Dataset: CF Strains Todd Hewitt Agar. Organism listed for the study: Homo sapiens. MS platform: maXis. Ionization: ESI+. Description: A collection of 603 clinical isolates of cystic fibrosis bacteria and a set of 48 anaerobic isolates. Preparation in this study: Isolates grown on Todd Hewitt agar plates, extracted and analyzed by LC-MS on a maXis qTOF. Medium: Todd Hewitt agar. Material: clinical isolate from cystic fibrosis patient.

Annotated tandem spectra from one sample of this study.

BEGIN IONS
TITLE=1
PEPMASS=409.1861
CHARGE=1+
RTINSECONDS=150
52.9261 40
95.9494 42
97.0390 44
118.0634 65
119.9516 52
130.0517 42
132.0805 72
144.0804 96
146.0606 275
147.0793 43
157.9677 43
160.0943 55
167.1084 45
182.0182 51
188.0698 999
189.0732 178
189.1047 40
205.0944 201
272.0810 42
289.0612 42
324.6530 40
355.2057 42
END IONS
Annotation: Assigned ions: 188.0698 C11H10NO2+, 146.0606 C9H8NO+, 144.0804 C10H10N+, 132.0805 C9H10N+. Likely formula C22H24N4O4 ([M+H]+, ion C22H25N4O4+). Estimated probability 0.84.

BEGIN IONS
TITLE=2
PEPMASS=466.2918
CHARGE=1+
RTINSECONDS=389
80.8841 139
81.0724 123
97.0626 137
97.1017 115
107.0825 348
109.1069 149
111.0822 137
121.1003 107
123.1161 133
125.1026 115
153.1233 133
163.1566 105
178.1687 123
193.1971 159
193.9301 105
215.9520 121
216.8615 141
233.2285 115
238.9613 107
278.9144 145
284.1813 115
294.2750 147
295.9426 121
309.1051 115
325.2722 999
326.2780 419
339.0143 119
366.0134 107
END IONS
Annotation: Peaks explained: 325.2722 C20H37O3+, 123.1161 C9H15+, 97.1017 C7H13+. Lipid: LPE 17:1 (C22H44NO7P, [M+H]+). Double-bond position and branching are not determined.
